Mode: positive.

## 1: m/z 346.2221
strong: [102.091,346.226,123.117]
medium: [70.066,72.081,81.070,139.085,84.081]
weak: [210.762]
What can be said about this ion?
Ion C17H32NO6+, likely [M+H]+ of C17H31NO6; structure open. Eluted at 58 s.
Candidates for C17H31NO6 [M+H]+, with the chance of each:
16% CC1(C)CC(OC(=O)CCC(=O)OCCO)CC(C)(C)N1CCO (in silico)
5% CC1(C)CC(OCCOC(=O)CCC(=O)O)CC(C)(C)N1CCO (in silico)
79% other
Peak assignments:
70.066 C4H8N+
72.081 C4H10N+
81.070 C6H9+
84.081 C5H10N+
102.091 C5H12NO+
123.117 C9H15+
346.226 C17H32NO6+ precursor

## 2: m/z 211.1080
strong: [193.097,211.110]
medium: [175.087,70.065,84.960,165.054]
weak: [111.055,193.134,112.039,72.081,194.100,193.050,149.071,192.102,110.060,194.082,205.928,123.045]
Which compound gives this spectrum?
Ion C10H15N2O3+, likely [M+H]+ of C10H14N2O3; structure open. Eluted at 47 s.
Peak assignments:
70.065 C4H8N+
111.055 C5H7N2O+
165.054 C9H9O3+
175.087 C10H11N2O+
193.097 C10H13N2O2+
211.110 C10H15N2O3+ precursor

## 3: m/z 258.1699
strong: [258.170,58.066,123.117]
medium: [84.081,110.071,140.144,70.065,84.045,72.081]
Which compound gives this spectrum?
Ion C13H24NO4+, likely [M+H]+ of C13H23NO4; structure open. Eluted at 49 s.
Candidates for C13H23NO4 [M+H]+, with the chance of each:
37% 4-oxo-4-(2,2,6,6-tetramethylpiperidin-4-yl)oxybutanoic acid, CC1(C)CC(OC(=O)CCC(=O)O)CC(C)(C)N1
3% COC(=O)CC(=O)OC1CC(C)(C)NC(C)(C)C1
60% other
Peak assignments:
58.066 C3H8N+
70.065 C4H8N+
72.081 C4H10N+
84.045 C4H6NO+
84.081 C5H10N+
123.117 C9H15+
140.144 C9H18N+
258.170 C13H24NO4+ precursor

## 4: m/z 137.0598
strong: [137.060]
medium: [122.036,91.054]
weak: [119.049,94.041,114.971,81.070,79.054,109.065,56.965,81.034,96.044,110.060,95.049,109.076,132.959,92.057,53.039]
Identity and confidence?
The ion is C8H9O2+. Eluted at 53 s.
Peak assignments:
53.039 C4H5+
79.054 C6H7+
81.034 C5H5O+
81.070 C6H9+
91.054 C7H7+
94.041 C6H6O+•
95.049 C6H7O+
109.065 C7H9O+
119.049 C8H7O+
122.036 C7H6O2+•
137.060 C8H9O2+ precursor

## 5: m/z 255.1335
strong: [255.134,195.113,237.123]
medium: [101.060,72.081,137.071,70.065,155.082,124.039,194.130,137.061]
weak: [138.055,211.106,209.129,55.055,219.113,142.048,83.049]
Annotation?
The ion is C12H19N2O4+. Eluted at 35 s.
Peak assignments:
55.055 C4H7+
70.065 C4H8N+
72.081 C4H10N+
83.049 C5H7O+
101.060 C5H9O2+
124.039 C6H6NO2+
137.061 C8H9O2+
137.071 C7H9N2O+
138.055 C7H8NO2+
155.082 C7H11N2O2+
195.113 C10H15N2O2+
209.129 C11H17N2O2+
219.113 C12H15N2O2+
237.123 C12H17N2O3+
255.134 C12H19N2O4+ precursor

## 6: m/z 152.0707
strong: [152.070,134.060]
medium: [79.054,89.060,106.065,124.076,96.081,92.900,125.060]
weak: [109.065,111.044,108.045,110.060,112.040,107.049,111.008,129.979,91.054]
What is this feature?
The ion is C8H10NO2+. Eluted at 50 s.
Peak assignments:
79.054 C6H7+
91.054 C7H7+
96.081 C6H10N+
106.065 C7H8N+
107.049 C7H7O+
108.045 C6H6NO+
109.065 C7H9O+
110.060 C6H8NO+
111.044 C6H7O2+
112.040 C5H6NO2+
124.076 C7H10NO+
125.060 C7H9O2+
134.060 C8H8NO+
152.070 C8H10NO2+ precursor

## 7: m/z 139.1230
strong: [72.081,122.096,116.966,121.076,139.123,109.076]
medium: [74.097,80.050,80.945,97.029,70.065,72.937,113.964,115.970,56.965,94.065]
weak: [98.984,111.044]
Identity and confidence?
The ion is C8H15N2+. Eluted at 37 s.
Peak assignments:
70.065 C4H8N+
72.081 C4H10N+
74.097 C4H12N+
80.050 C5H6N+
94.065 C6H8N+
109.076 C6H9N2+
122.096 C8H12N+
139.123 C8H15N2+ precursor

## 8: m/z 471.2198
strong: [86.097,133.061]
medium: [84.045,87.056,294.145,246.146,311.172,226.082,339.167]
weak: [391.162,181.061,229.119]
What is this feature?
Ion C19H31N6O8+, likely [M+H]+ of C19H30N6O8; structure open. Eluted at 51 s.
Candidates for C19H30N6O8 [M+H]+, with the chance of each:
20% CC(C)CC(NC(=O)C(CC(N)=O)NC(=O)C1CCC(=O)N1)C(=O)NC(CC(N)=O)C(=O)O (in silico)
80% other
Peak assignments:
84.045 C4H6NO+
86.097 C5H12N+
87.056 C3H7N2O+
133.061 C4H9N2O3+
226.082 C9H12N3O4+
246.146 C10H20N3O4+
294.145 C14H20N3O4+
311.172 C14H23N4O4+
339.167 C15H23N4O5+

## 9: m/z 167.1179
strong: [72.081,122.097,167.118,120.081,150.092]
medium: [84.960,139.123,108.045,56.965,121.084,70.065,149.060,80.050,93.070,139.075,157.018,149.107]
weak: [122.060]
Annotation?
The ion is C9H15N2O+. Eluted at 49 s.
Candidates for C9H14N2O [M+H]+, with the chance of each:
12% NCCCCn1cccc1C=O (in silico)
4% NCCCCc1ccc(C=O)[nH]1 (in silico)
84% other
Peak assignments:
70.065 C4H8N+
72.081 C4H10N+
80.050 C5H6N+
93.070 C7H9+
108.045 C6H6NO+
120.081 C8H10N+
122.060 C7H8NO+
122.097 C8H12N+
139.123 C8H15N2+
149.107 C9H13N2+
150.092 C9H12NO+
167.118 C9H15N2O+ precursor

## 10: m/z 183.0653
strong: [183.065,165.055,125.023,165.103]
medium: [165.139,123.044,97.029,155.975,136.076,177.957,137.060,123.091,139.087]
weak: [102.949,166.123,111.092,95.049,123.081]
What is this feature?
Ion C9H11O4+, likely [M+H]+ of C9H10O4; structure open. Eluted at 66 s.
Peak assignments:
95.049 C6H7O+
97.029 C5H5O2+
123.044 C7H7O2+
125.023 C6H5O3+
137.060 C8H9O2+
165.055 C9H9O3+
183.065 C9H11O4+ precursor

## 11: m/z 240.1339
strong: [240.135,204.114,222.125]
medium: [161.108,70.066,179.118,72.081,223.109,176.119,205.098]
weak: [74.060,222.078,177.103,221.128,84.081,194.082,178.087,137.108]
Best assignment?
Ion C11H18N3O3+, likely [M+H]+ of C11H17N3O3; structure open. Eluted at 35 s.
Peak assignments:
70.066 C4H8N+
72.081 C4H10N+
74.060 C3H8NO+
84.081 C5H10N+
137.108 C8H13N2+
161.108 C10H13N2+
176.119 C10H14N3+
177.103 C10H13N2O+
178.087 C10H12NO2+
179.118 C10H15N2O+
194.082 C10H12NO3+
204.114 C11H14N3O+
205.098 C11H13N2O2+
223.109 C11H15N2O3+
240.135 C11H18N3O3+ precursor

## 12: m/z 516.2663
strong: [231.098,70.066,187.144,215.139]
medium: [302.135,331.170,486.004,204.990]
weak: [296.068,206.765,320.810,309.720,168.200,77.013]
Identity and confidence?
Unassigned. Eluted at 73 s.

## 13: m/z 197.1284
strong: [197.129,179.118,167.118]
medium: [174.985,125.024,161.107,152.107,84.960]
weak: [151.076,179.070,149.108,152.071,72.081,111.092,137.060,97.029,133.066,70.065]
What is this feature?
The ion is C10H17N2O2+. Eluted at 65 s.
Candidates, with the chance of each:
30% N-Methylnorsalsolinol, CN1CCc2cc(O)c(O)cc2C1 as [M+NH4]+
7% 2-[6-ethyl-5-(2-hydroxyethyl)pyrazin-2-yl]ethanol, CCc1nc(CCO)cnc1CCO as [M+H]+
63% other
Peak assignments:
70.065 C4H8N+
72.081 C4H10N+
97.029 C5H5O2+
111.092 C6H11N2+
137.060 C8H9O2+
149.108 C9H13N2+
151.076 C9H11O2+
152.071 C8H10NO2+
152.107 C9H14NO+
161.107 C10H13N2+
167.118 C9H15N2O+
179.118 C10H15N2O+
197.129 C10H17N2O2+ precursor

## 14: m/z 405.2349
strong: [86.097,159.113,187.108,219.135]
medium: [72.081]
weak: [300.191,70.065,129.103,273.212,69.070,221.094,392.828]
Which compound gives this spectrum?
Ion C17H33N4O7+, likely [M+H]+ of C17H32N4O7; structure open. Class: Polypeptides. Eluted at 59 s.
Candidates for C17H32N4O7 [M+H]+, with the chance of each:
44% CC(C)CC(NC(=O)C(NC(=O)C(N)CO)C(C)C)C(=O)NC(CO)C(=O)O
4% CCC(C)C(NC(=O)C(NC(=O)C(N)CO)C(C)C)C(=O)NC(CO)C(=O)O (in silico)
52% other
Peak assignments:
72.081 C4H10N+
86.097 C5H12N+
159.113 C7H15N2O2+
187.108 C8H15N2O3+
219.135 C9H19N2O4+
300.191 C14H26N3O4+

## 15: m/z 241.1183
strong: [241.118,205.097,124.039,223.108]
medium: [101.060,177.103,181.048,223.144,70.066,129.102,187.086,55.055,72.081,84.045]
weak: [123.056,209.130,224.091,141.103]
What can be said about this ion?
The ion is C11H17N2O4+. Eluted at 44 s.
Peak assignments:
55.055 C4H7+
70.066 C4H8N+
72.081 C4H10N+
84.045 C4H6NO+
101.060 C5H9O2+
123.056 C6H7N2O+
124.039 C6H6NO2+
129.102 C6H13N2O+
141.103 C7H13N2O+
177.103 C10H13N2O+
187.086 C11H11N2O+
205.097 C11H13N2O2+
223.108 C11H15N2O3+
241.118 C11H17N2O4+ precursor

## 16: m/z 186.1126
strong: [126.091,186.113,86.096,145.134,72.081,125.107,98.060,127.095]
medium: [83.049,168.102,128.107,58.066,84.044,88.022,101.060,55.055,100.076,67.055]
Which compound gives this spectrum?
The ion is C9H16NO3+. Eluted at 47 s.
Peak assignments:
55.055 C4H7+
58.066 C3H8N+
67.055 C5H7+
72.081 C4H10N+
83.049 C5H7O+
84.044 C4H6NO+
86.096 C5H12N+
98.060 C5H8NO+
100.076 C5H10NO+
101.060 C5H9O2+
126.091 C7H12NO+
128.107 C7H14NO+
168.102 C9H14NO2+
186.113 C9H16NO3+ precursor

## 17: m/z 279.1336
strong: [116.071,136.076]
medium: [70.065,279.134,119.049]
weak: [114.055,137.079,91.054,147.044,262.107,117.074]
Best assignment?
C14H18N2O4, seen as [M+H]+. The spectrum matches tyrosyl-proline, NC(Cc1ccc(O)cc1)C(=O)N1CCCC1C(=O)O (MSI level 2). A positional isomer or stereoisomer could give the same spectrum. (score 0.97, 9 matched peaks). Eluted at 34 s.
Peak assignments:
70.065 C4H8N+ pyrrolinium (proline/pyrrolidine immonium)
91.054 C7H7+ benzyl/tropylium
114.055 C5H8NO2+ (*N1CCCC1C(=O)O)
116.071 C5H10NO2+ (*N1CCCC1C(=O)O)
119.049 C8H7O+
136.076 C8H10NO+ tyrosine immonium
147.044 C9H7O2+
262.107 C14H16NO4+
279.134 C14H19N2O4+ precursor

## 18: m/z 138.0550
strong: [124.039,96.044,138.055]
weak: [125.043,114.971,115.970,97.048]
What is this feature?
The ion is C7H8NO2+. Eluted at 87 s.
Peak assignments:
96.044 C5H6NO+
124.039 C6H6NO2+
138.055 C7H8NO2+ precursor

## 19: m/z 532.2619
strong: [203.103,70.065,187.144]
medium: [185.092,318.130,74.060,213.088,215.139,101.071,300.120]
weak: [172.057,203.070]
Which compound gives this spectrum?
Ion C22H38N5O10+, likely [M+H]+ of C22H37N5O10; structure open. Class: Polypeptides. Eluted at 44 s.
Peak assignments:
70.065 C4H8N+
74.060 C3H8NO+
101.071 C4H9N2O+
185.092 C8H13N2O3+
187.144 C9H19N2O2+
203.103 C8H15N2O4+
213.088 C9H13N2O4+
215.139 C10H19N2O3+
318.130 C12H20N3O7+

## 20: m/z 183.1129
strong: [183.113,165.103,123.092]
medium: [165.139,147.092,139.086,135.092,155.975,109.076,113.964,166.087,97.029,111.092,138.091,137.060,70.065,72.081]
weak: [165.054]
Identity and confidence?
Ion C9H15N2O2+, likely [M+H]+ of C9H14N2O2; structure open. Eluted at 47 s.
Peak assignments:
70.065 C4H8N+
72.081 C4H10N+
97.029 C5H5O2+
109.076 C6H9N2+
111.092 C6H11N2+
123.092 C7H11N2+
135.092 C8H11N2+
137.060 C8H9O2+
138.091 C8H12NO+
139.086 C7H11N2O+
147.092 C9H11N2+
165.103 C9H13N2O+
166.087 C9H12NO2+
183.113 C9H15N2O2+ precursor

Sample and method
Source: Homo sapiens
Mass spectrometer: Q Exactive
Study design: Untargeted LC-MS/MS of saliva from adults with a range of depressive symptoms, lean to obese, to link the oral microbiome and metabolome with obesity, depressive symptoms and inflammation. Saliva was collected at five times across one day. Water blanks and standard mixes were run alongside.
Time: waking
Extract: 80% methanol
Material: saliva
Dataset: SEED - Saliva Dataset
Keywords: saliva, human, SEED
